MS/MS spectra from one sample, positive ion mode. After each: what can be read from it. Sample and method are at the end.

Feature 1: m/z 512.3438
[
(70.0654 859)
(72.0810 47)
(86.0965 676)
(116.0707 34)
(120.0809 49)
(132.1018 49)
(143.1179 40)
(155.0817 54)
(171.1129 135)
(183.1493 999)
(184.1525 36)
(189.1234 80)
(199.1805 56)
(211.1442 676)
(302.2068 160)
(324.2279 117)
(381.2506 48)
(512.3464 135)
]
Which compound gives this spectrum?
C25H46N5O6+; most likely C25H45N5O6 as [M+H]+. No structure assigned. Likely class: Polypeptides. Elutes at 2.4 min.
Peak assignments: 70.0654: C4H8N+ | 72.0810: C4H10N+ | 86.0965: C5H12N+ | 120.0809: C8H10N+ | 132.1018: C6H14NO2+ | 155.0817: C7H11N2O2+ | 171.1129: C8H15N2O2+ | 183.1493: C10H19N2O+ | 189.1234: C8H17N2O3+ | 199.1805: C11H23N2O+ | 211.1442: C11H19N2O2+ | 302.2068: C14H28N3O4+ | 324.2279: C17H30N3O3+ | 381.2506: C19H33N4O4+ | 512.3464: C25H46N5O6+ precursor

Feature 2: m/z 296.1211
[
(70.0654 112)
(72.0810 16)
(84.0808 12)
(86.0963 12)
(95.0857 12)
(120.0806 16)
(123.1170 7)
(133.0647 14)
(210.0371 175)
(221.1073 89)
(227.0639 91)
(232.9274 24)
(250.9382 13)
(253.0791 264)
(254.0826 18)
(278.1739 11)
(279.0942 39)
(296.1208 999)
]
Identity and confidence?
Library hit: c1ccc2c(c1)N=C(N1CCNCC1)c1ccccc1S2; C17H17N3S; [M+H]+. Regioisomers cannot be ruled out by MS2. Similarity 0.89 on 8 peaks. Elutes at 2.4 min.
Peak assignments: 70.0654: C4H8N+ | 210.0371: C13H8NS+ from *C1=Nc2ccccc2Sc2ccccc21 | 221.1073: C15H13N2+ | 227.0639: C13H11N2S+ | 253.0791: C15H13N2S+ | 279.0942: C17H15N2S+ | 296.1208: C17H18N3S+ precursor

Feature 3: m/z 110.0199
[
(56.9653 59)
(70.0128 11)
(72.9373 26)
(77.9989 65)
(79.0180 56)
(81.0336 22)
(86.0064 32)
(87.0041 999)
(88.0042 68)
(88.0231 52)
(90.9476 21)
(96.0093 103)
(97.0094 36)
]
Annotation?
Not annotated. Elutes at 2.7 min.

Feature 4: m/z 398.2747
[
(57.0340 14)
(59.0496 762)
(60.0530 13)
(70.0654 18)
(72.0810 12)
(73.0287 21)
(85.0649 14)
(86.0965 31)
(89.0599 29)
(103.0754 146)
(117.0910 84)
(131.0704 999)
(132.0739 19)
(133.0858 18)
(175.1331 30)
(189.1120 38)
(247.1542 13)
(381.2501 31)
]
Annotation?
C18H40NO8+; most likely C18H36O8 as [M+NH4]+. No structure assigned. Likely class: Organooxygen compounds. Elutes at 2.8 min.
Peak assignments: 59.0496: C3H7O+ | 103.0754: C5H11O2+ | 117.0910: C6H13O2+ | 131.0704: C6H11O3+
Ranked candidates for C18H36O8 [M+NH4]+: CC(O)COC(C)COC(C)COC(C)COC(C)COC(C)C(=O)O (in silico): 20% | CC(O)COC(C)COC(C)COC(C)C(=O)OC(C)COC(C)CO: 3% | not listed: 77%

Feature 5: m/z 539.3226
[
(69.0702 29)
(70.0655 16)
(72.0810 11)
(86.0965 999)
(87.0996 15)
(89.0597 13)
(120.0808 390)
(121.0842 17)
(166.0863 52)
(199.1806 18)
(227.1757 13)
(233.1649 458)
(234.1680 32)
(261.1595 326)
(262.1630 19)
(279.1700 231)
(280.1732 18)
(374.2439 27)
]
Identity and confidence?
The ion is C30H43N4O5+. Likely class: Polypeptides. Elutes at 2.8 min.
Peak assignments: 86.0965: C5H12N+ | 120.0808: C8H10N+ | 166.0863: C9H12NO2+ | 233.1649: C14H21N2O+ | 261.1595: C15H21N2O2+ | 279.1700: C15H23N2O3+

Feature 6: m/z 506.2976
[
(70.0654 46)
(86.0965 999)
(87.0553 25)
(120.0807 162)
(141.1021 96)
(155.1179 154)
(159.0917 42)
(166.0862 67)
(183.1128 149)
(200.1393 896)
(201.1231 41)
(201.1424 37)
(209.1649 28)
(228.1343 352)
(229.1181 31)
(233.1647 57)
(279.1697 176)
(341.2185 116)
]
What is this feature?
C25H40N5O6+; most likely C25H39N5O6 as [M+H]+. No structure assigned. Elutes at 2.4 min.
Peak assignments: 70.0654: C4H8N+ | 86.0965: C5H12N+ | 120.0807: C8H10N+ | 141.1021: C7H13N2O+ | 155.1179: C8H15N2O+ | 159.0917: C10H11N2+ | 166.0862: C9H12NO2+ | 183.1128: C9H15N2O2+ | 200.1393: C9H18N3O2+ | 201.1231: C9H17N2O3+ | 228.1343: C10H18N3O3+ | 233.1647: C14H21N2O+ | 279.1697: C15H23N2O3+ | 341.2185: C16H29N4O4+

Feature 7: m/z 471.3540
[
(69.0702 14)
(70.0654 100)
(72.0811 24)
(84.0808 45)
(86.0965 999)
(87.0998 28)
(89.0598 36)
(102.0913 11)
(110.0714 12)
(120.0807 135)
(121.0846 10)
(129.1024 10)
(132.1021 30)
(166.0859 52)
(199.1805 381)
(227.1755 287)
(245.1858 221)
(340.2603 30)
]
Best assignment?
The ion is C24H47N4O5+. Elutes at 2.6 min.
Peak assignments: 70.0654: C4H8N+ | 84.0808: C5H10N+ | 86.0965: C5H12N+ | 120.0807: C8H10N+ | 166.0859: C9H12NO2+ | 199.1805: C11H23N2O+ | 227.1755: C12H23N2O2+ | 245.1858: C12H25N2O3+

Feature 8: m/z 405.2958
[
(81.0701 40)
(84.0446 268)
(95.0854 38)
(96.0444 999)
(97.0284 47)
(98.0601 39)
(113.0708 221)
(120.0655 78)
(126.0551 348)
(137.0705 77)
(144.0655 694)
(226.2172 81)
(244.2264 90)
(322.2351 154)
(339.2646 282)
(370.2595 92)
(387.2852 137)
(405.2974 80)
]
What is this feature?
C20H41N2O6+; most likely C20H40N2O6 as [M+H]+. No structure assigned. Elutes at 3.2 min.
Peak assignments: 84.0446: C4H6NO+ | 96.0444: C5H6NO+ | 97.0284: C5H5O2+ | 113.0708: C5H9N2O+ | 120.0655: C4H10NO3+ | 126.0551: C6H8NO2+ | 137.0705: C7H9N2O+ | 144.0655: C6H10NO3+ | 226.2172: C14H28NO+ | 244.2264: C14H30NO2+ | 339.2646: C19H35N2O3+ | 370.2595: C20H36NO5+ | 387.2852: C20H39N2O5+ | 405.2974: C20H41N2O6+ precursor

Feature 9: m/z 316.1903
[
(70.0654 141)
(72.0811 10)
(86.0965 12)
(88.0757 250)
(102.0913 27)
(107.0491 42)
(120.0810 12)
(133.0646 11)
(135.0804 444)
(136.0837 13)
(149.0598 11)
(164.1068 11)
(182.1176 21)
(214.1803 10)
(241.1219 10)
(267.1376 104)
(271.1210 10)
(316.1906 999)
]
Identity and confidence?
C19H26NO3+; most likely C19H25NO3 as [M+H]+. No structure assigned. Elutes at 2.6 min.
Peak assignments: 70.0654: C4H8N+ | 88.0757: C4H10NO+ | 102.0913: C5H12NO+ | 107.0491: C7H7O+ | 135.0804: C9H11O+ | 182.1176: C10H16NO2+ | 267.1376: C18H19O2+ | 316.1906: C19H26NO3+ precursor
Ranked candidates for C19H25NO3 [M+H]+: CNCC(O)COc1ccc(C(C)(C)c2ccc(O)cc2)cc1 (in silico): 21% | not listed: 79%

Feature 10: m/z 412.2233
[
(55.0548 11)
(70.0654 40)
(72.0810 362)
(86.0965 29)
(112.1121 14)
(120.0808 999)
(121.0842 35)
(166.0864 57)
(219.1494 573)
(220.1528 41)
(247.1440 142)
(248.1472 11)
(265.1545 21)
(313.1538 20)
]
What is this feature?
C23H30N3O4+; most likely C23H29N3O4 as [M+H]+. No structure assigned. Elutes at 2.4 min.
Peak assignments: 70.0654: C4H8N+ | 72.0810: C4H10N+ | 120.0808: C8H10N+ | 166.0864: C9H12NO2+ | 219.1494: C13H19N2O+ | 247.1440: C14H19N2O2+
Ranked candidates for C23H29N3O4 [M+H]+: Val-Phe-Phe, CC(C)C(N)C(=O)NC(Cc1ccccc1)C(=O)NC(Cc1ccccc1)C(=O)O: 30% | Phe-Val-Phe, CC(C)C(NC(=O)C(N)Cc1ccccc1)C(=O)NC(Cc1ccccc1)C(=O)O: 4% | not listed: 66%

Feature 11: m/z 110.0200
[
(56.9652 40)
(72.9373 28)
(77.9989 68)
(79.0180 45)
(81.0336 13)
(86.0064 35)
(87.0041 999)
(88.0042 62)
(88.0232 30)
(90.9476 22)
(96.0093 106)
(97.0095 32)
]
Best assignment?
Unknown. Elutes at 3.1 min.

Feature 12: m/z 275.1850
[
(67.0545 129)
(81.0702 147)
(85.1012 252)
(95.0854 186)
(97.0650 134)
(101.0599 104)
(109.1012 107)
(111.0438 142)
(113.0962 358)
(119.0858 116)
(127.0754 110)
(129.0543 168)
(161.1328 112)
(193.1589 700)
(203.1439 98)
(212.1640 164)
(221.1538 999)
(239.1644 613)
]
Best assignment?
C14H27O5+; most likely C14H26O5 as [M+H]+. No structure assigned. Elutes at 2.8 min.
Peak assignments: 67.0545: C5H7+ | 81.0702: C6H9+ | 85.1012: C6H13+ | 95.0854: C7H11+ | 97.0650: C6H9O+ | 101.0599: C5H9O2+ | 109.1012: C8H13+ | 111.0438: C6H7O2+ | 113.0962: C7H13O+ | 119.0858: C9H11+ | 127.0754: C7H11O2+ | 129.0543: C6H9O3+ | 161.1328: C12H17+ | 193.1589: C13H21O+ | 203.1439: C14H19O+ | 221.1538: C14H21O2+ | 239.1644: C14H23O3+

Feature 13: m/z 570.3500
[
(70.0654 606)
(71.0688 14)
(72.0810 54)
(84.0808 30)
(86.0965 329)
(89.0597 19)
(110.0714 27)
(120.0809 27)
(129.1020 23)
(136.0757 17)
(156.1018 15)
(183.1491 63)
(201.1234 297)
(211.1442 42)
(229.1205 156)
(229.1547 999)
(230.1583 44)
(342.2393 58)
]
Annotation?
C27H48N5O8+; most likely C27H47N5O8 as [M+H]+. No structure assigned. Elutes at 2.5 min.
Peak assignments: 70.0654: C4H8N+ | 72.0810: C4H10N+ | 86.0965: C5H12N+ | 183.1491: C10H19N2O+ | 201.1234: C9H17N2O3+ | 211.1442: C11H19N2O2+ | 229.1205: C13H15N3O+• | 229.1547: C11H21N2O3+ | 342.2393: C17H32N3O4+

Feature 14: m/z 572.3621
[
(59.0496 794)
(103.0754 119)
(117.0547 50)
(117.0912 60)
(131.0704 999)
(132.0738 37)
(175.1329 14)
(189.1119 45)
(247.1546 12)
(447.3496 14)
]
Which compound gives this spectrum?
C26H54NO12+; most likely C26H50O12 as [M+NH4]+. No structure assigned. Elutes at 3.3 min.
Peak assignments: 59.0496: C3H7O+ | 103.0754: C5H11O2+ | 117.0547: C5H9O3+ | 117.0912: C6H13O2+ | 131.0704: C6H11O3+ | 189.1119: C9H17O4+

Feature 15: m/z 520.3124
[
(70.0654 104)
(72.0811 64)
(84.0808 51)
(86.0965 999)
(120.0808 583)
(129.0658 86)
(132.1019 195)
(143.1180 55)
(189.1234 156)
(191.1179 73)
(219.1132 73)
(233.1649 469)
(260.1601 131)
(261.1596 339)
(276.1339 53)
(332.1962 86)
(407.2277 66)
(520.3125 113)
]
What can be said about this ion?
The ion is C26H42N5O6+. This ion alone may not settle the call. Elutes at 2.4 min.
Peak assignments: 70.0654: C4H8N+ | 72.0811: C4H10N+ | 84.0808: C5H10N+ | 86.0965: C5H12N+ | 120.0808: C8H10N+ | 129.0658: C5H9N2O2+ | 132.1019: C6H14NO2+ | 143.1180: C7H15N2O+ | 189.1234: C8H17N2O3+ | 191.1179: C11H15N2O+ | 219.1132: C12H15N2O2+ | 233.1649: C14H21N2O+ | 260.1601: C11H22N3O4+ | 261.1596: C15H21N2O2+ | 276.1339: C14H18N3O3+ | 332.1962: C18H26N3O3+ | 407.2277: C20H31N4O5+ | 520.3125: C26H42N5O6+ precursor

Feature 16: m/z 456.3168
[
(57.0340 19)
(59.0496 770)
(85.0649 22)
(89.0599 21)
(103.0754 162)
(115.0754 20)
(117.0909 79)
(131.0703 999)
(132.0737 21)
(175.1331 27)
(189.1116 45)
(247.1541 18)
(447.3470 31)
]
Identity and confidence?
C21H46NO9+; most likely C21H42O9 as [M+NH4]+. No structure assigned. Likely class: Organooxygen compounds. Elutes at 3.1 min.
Peak assignments: 59.0496: C3H7O+ | 103.0754: C5H11O2+ | 117.0909: C6H13O2+ | 131.0703: C6H11O3+ | 189.1116: C9H17O4+
Ranked candidates for C21H42O9 [M+NH4]+: CC(O)COC(C)COC(C)COC(C)COC(C)COC(C)COC(C)C(=O)O (in silico): 15% | CC(O)COC(C)COC(C)COC(C)COC(C)COC(C)COCCC(=O)O: 5% | not listed: 80%

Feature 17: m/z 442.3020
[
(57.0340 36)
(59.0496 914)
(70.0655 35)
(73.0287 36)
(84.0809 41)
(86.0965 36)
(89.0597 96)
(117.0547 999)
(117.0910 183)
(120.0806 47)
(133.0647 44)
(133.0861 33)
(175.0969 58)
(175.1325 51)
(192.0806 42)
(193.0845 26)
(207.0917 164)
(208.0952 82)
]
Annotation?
C20H44NO9+; most likely C20H40O9 as [M+NH4]+. No structure assigned. Elutes at 2.9 min.
Peak assignments: 59.0496: C3H7O+ | 89.0597: C4H9O2+ | 117.0547: C5H9O3+ | 117.0910: C6H13O2+ | 133.0647: C9H9O+ | 175.0969: C8H15O4+ | 175.1325: C9H19O3+

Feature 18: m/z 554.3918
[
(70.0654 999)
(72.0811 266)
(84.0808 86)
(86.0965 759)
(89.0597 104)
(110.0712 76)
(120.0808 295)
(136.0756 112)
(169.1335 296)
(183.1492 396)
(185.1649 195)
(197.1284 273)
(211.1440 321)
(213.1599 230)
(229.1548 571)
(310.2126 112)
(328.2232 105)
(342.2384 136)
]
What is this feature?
C28H52N5O6+; most likely C28H51N5O6 as [M+H]+. No structure assigned. Elutes at 2.6 min.
Peak assignments: 70.0654: C4H8N+ | 72.0811: C4H10N+ | 84.0808: C5H10N+ | 86.0965: C5H12N+ | 110.0712: C5H8N3+ | 120.0808: C8H10N+ | 136.0756: C8H10NO+ | 169.1335: C9H17N2O+ | 183.1492: C10H19N2O+ | 185.1649: C10H21N2O+ | 197.1284: C10H17N2O2+ | 211.1440: C11H19N2O2+ | 213.1599: C11H21N2O2+ | 229.1548: C11H21N2O3+ | 310.2126: C16H28N3O3+ | 328.2232: C16H30N3O4+ | 342.2384: C17H32N3O4+

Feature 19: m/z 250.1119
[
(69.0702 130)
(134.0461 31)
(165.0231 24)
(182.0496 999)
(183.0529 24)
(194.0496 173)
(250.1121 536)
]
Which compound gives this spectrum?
The ion is C11H16N5S+. Elutes at 3.0 min.
Peak assignments: 69.0702: C5H9+ | 182.0496: C6H8N5S+ | 194.0496: C7H8N5S+ | 250.1121: C11H16N5S+ precursor

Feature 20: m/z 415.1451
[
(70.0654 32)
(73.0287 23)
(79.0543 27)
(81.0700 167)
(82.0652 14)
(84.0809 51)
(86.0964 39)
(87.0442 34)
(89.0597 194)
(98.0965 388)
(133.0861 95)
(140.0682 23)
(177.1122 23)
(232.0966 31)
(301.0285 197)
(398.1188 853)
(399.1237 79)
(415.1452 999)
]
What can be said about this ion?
Formula C17H20F6N2O3, ion [M+H]+. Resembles flecainide (O=C(NCC1CCCCN1)c1cc(OCC(F)(F)F)ccc1OCC(F)(F)F) but not peak for peak; possibly an isomer. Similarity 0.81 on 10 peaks. Elutes at 2.8 min.
Peak assignments: 70.0654: C4H8N+ | 79.0543: C6H7+ | 81.0700: C6H9+ | 82.0652: C5H8N+ | 84.0809: C5H10N+ | 98.0965: C6H12N+ | 232.0966: C8H14F4NO2+ | 301.0285: C11H7F6O3+ | 398.1188: C17H18F6NO3+ | 415.1452: C17H21F6N2O3+ precursor

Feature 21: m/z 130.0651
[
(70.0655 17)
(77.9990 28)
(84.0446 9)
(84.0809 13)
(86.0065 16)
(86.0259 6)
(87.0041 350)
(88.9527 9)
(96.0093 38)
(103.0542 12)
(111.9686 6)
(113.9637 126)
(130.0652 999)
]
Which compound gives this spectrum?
Unknown. Elutes at 3.1 min.

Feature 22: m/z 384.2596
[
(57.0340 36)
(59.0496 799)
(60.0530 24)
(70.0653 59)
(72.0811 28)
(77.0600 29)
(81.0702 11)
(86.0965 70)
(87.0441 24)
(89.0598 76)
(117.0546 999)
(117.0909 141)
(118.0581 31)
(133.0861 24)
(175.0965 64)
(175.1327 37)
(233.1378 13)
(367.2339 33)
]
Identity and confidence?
C17H38NO8+; most likely C17H34O8 as [M+NH4]+. No structure assigned. Elutes at 2.6 min.
Peak assignments: 59.0496: C3H7O+ | 89.0598: C4H9O2+ | 117.0546: C5H9O3+ | 117.0909: C6H13O2+ | 175.0965: C8H15O4+

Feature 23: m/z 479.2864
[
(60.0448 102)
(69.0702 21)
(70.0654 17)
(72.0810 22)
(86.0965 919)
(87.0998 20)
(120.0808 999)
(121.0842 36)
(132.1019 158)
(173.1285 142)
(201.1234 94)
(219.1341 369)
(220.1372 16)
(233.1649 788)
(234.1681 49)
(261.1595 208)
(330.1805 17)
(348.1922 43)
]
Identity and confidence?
C24H39N4O6+; most likely C24H38N4O6 as [M+H]+. No structure assigned. Elutes at 2.3 min.
Peak assignments: 60.0448: C2H6NO+ | 86.0965: C5H12N+ | 120.0808: C8H10N+ | 132.1019: C6H14NO2+ | 173.1285: C8H17N2O2+ | 201.1234: C9H17N2O3+ | 219.1341: C9H19N2O4+ | 233.1649: C14H21N2O+ | 261.1595: C15H21N2O2+ | 348.1922: C18H26N3O4+

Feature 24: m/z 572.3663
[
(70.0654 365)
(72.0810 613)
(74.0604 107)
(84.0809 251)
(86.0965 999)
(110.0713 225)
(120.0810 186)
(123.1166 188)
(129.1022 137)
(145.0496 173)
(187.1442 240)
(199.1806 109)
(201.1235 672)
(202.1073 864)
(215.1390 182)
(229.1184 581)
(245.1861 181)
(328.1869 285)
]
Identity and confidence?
C27H50N5O8+; most likely C27H49N5O8 as [M+H]+. No structure assigned. Elutes at 2.6 min.
Peak assignments: 70.0654: C4H8N+ | 72.0810: C4H10N+ | 74.0604: C3H8NO+ | 84.0809: C5H10N+ | 86.0965: C5H12N+ | 110.0713: C5H8N3+ | 120.0810: C8H10N+ | 123.1166: C9H15+ | 129.1022: C6H13N2O+ | 145.0496: C6H9O4+ | 187.1442: C9H19N2O2+ | 199.1806: C11H23N2O+ | 201.1235: C9H17N2O3+ | 202.1073: C9H16NO4+ | 215.1390: C10H19N2O3+ | 229.1184: C10H17N2O4+ | 245.1861: C12H25N2O3+ | 328.1869: C15H26N3O5+

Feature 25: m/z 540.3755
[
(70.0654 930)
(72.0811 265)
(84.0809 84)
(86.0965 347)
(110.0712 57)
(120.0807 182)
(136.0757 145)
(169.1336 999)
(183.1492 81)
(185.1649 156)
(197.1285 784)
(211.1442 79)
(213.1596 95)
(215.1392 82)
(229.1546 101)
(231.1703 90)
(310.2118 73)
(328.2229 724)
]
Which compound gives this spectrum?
C27H50N5O6+; most likely C27H49N5O6 as [M+H]+. No structure assigned. Elutes at 2.4 min.
Peak assignments: 70.0654: C4H8N+ | 72.0811: C4H10N+ | 84.0809: C5H10N+ | 86.0965: C5H12N+ | 110.0712: C5H8N3+ | 120.0807: C8H10N+ | 136.0757: C8H10NO+ | 169.1336: C9H17N2O+ | 183.1492: C10H19N2O+ | 185.1649: C10H21N2O+ | 197.1285: C10H17N2O2+ | 211.1442: C11H19N2O2+ | 213.1596: C11H21N2O2+ | 215.1392: C10H19N2O3+ | 229.1546: C11H21N2O3+ | 231.1703: C11H23N2O3+ | 310.2118: C16H28N3O3+ | 328.2229: C16H30N3O4+

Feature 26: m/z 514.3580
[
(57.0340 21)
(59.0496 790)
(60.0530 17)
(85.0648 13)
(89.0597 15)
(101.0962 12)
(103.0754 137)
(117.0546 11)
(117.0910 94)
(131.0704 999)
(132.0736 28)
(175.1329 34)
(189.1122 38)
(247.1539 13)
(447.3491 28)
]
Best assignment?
C24H52NO10+; most likely C24H48O10 as [M+NH4]+. No structure assigned. Elutes at 3.3 min.
Peak assignments: 59.0496: C3H7O+ | 103.0754: C5H11O2+ | 117.0910: C6H13O2+ | 131.0704: C6H11O3+
Ranked candidates for C24H48O10 [M+NH4]+: CC(O)COC(C)COC(C)COC(C)COC(C)COC(C)COC(C)COC(C)C(=O)O (in silico): 16% | CC(O)COC(C)COC(C)COC(C)C(=O)OC(C)COC(C)COC(C)COC(C)CO: 8% | CC(O)COC(C)COC(C)COC(C)COC(C)COC(C)COC(C)COCCC(=O)O: 4% | not listed: 72%

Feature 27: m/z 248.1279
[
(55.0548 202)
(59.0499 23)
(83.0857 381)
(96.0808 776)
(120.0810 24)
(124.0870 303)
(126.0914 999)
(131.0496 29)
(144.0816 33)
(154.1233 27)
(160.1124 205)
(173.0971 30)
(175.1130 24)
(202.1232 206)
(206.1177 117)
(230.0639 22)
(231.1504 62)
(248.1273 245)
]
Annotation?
C14H18NO3+; most likely C14H17NO3 as [M+H]+. No structure assigned. Elutes at 2.9 min.
Peak assignments: 55.0548: C4H7+ | 83.0857: C6H11+ | 96.0808: C6H10N+ | 126.0914: C7H12NO+ | 160.1124: C11H14N+ | 202.1232: C13H16NO+ | 206.1177: C12H16NO2+ | 248.1273: C14H18NO3+ precursor
Ranked candidates for C14H17NO3 [M+H]+: 2-(3-methylbut-2-enoylamino)-3-phenylpropanoic acid, CC(C)=CC(=O)NC(Cc1ccccc1)C(=O)O: 10% | CC=C(C)C(=O)NC(Cc1ccccc1)C(=O)O (in silico): 5% | 2-(4-oxopent-2-en-2-ylamino)-3-phenylpropanoic acid, CC(=O)C=C(C)NC(Cc1ccccc1)C(=O)O: 4% | not listed: 81%

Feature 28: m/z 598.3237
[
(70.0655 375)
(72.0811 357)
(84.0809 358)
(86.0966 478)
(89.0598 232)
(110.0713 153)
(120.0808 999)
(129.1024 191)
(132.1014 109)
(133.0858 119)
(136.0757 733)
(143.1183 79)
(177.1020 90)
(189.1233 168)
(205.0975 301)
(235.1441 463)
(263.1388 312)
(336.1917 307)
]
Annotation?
C31H44N5O7+; most likely C31H43N5O7 as [M+H]+. No structure assigned. Elutes at 2.6 min.
Peak assignments: 70.0655: C4H8N+ | 72.0811: C4H10N+ | 84.0809: C5H10N+ | 86.0966: C5H12N+ | 110.0713: C5H8N3+ | 120.0808: C8H10N+ | 129.1024: C6H13N2O+ | 132.1014: C6H14NO2+ | 136.0757: C8H10NO+ | 143.1183: C7H15N2O+ | 177.1020: C10H13N2O+ | 189.1233: C8H17N2O3+ | 205.0975: C11H13N2O2+ | 235.1441: C13H19N2O2+ | 263.1388: C14H19N2O3+ | 336.1917: C17H26N3O4+
Ranked candidates for C31H43N5O7 [M+H]+: CC(C)CC(NC(=O)C(Cc1ccccc1)NC(=O)CNC(=O)C(NC(=O)C(N)Cc1ccc(O)cc1)C(C)C)C(=O)O: 22% | CC(C)CC(NC(=O)CNC(=O)C(Cc1ccccc1)NC(=O)C(NC(=O)C(N)Cc1ccc(O)cc1)C(C)C)C(=O)O (in silico): 14% | not listed: 64%

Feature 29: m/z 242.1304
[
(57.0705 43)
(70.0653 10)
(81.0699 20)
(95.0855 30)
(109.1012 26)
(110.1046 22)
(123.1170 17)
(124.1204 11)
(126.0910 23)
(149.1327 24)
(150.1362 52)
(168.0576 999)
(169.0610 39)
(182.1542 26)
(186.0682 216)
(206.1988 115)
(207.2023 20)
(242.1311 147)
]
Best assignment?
[M+H]+ of C13H20ClNO: threo-Dihydrobupropion, CC(NC(C)(C)C)C(O)c1cccc(Cl)c1. Elutes at 2.4 min.
Peak assignments: 57.0705: C4H9+ from *C(C)(C)C | 168.0576: C9H11ClN+ | 186.0682: C9H13ClNO+ from *NC(C)C(O)c1cccc(Cl)c1 | 242.1311: C13H21ClNO+ precursor
Ranked candidates for C13H20ClNO [M+H]+: threo-Dihydrobupropion, CC(NC(C)(C)C)C(O)c1cccc(Cl)c1: 94% | not listed: 6%

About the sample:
Source given for the study: environmental samples
MS platform: Q Exactive
Study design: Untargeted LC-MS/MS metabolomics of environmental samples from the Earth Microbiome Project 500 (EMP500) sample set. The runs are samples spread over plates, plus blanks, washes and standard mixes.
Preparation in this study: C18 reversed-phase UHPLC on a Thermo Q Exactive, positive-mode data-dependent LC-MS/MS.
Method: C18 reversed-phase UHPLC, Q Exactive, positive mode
Title: EMP 500 Metabolomics
